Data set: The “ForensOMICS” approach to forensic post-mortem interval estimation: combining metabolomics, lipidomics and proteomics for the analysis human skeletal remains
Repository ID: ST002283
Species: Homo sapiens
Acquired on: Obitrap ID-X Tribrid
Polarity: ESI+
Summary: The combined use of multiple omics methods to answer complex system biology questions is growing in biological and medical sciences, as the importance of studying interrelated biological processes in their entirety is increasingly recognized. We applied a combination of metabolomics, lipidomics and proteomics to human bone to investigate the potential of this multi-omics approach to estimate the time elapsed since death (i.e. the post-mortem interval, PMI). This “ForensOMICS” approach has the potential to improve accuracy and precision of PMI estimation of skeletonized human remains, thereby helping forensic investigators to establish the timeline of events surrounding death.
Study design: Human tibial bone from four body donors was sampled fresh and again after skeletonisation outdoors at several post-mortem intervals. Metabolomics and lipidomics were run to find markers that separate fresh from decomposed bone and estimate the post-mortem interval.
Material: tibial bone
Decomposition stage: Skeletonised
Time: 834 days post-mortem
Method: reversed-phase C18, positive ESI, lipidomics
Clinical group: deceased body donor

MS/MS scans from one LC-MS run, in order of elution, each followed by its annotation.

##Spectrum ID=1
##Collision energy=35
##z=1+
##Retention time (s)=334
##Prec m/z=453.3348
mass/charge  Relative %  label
71.085  21  C5H11+
89.060  85
103.039  30  C4H7O3+
115.944  17
133.086  60
134.089  19
187.037  100  C9H8NaO3+
239.149  72
240.152  26
241.216  26  C15H29O2+
396.002  17
436.370  20
453.334  42  C28H46NaO3+ (precursor)
ID: The ion is C28H46NaO3+. This ion alone may not settle the call. (p = 0.92)

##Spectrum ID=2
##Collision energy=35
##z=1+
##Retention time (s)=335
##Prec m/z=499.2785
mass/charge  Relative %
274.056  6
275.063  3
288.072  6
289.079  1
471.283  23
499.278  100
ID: No annotation.

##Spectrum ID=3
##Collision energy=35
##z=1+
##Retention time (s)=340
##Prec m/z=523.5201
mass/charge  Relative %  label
86.096  52  C5H12N+
95.085  3  C7H11+
103.123  4  C5H15N2+
183.174  2  C12H23O+
268.263  12  C17H34NO+
285.290  31  C17H37N2O+
296.294  12  C19H38NO+
313.321  33  C19H41N2O+
324.326  13  C21H42NO+
341.353  26  C21H45N2O+
523.520  100  C33H67N2O2+ (precursor)
ID: Likely formula C33H66N2O2 ([M+H]+, ion C33H67N2O2+). (p = 0.90).
Candidates for C33H66N2O2 [M+H]+, with the chance of each: CCCCCCCCCCCCCCCC(=O)NCCCCCNC(=O)CCCCCCCCCCC (in silico), p=17%; something else, p=83%

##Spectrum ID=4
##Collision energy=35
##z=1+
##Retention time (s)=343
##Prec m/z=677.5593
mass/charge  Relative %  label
86.096  8  C5H12N+
125.000  6  C2H6O4P+
184.073  100  C5H15NO4P+
677.562  7  C37H78N2O6P+ (precursor)
ID: Fragments are those of a sphingomyelin. Mass fits SM 32:0;O2, C37H77N2O6P, as [M+H]+.

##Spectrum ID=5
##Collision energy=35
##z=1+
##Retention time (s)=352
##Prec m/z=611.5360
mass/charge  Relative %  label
76.039  24  C2H6NO2+
84.044  17  C4H6NO+
89.060  10
100.039  36  C4H6NO2+
112.039  63  C5H6NO2+
130.050  9  C5H8NO3+
140.034  24  C6H6NO3+
158.045  54  C6H8NO4+
179.060  9
494.493  45  C32H64NO2+
512.502  24  C32H66NO3+ (loss of C4H5NO2)
576.498  100  C36H66NO4+ (loss of H2O + NH3)
593.527  13  C36H69N2O4+ (loss of H2O)
594.507  18  C36H68NO5+ (loss of NH3)
ID: The ion is C36H71N2O5+. (p = 0.91)

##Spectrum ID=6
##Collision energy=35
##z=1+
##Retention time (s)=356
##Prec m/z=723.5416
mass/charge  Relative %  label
94.884  11
149.061  13
153.056  100
154.892  11
163.076  14  C10H11O2+
173.001  10
175.076  14  C11H11O2+
217.234  10
222.090  11
483.423  19
511.031  10
515.450  53
571.414  10  C32H60O6P+
622.291  10
ID: Lipid SM 34:2;O2 (C39H77N2O6P, [M+Na]+); chains and positions are not fixed. This ion alone may not settle the call. (p = 0.91)

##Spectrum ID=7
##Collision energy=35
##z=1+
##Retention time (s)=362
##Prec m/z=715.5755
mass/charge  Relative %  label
86.097  9  C5H12N+
89.060  6
184.075  100  C12H10NO+
360.329  6
ID: SM 35:2;O2, C40H79N2O6P, [M+H]+; sphingomyelin by its class-specific fragments.

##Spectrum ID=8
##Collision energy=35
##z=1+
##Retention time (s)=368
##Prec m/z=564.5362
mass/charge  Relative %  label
83.085  5  C6H11+
89.059  11
95.085  6  C7H11+
109.101  6  C8H13+
121.101  4  C9H13+
133.086  9
247.242  5  C18H31+
265.253  6  C18H33O+
282.279  27  C18H36NO+
300.289  5  C18H38NO2+
359.028  7
529.498  5  C36H65O2+ (loss of H2O + NH3)
546.524  100  C36H68NO2+ (loss of H2O)
564.535  33  C36H70NO3+ (precursor)
ID: The ion is C36H70NO3+. (p = 0.99)
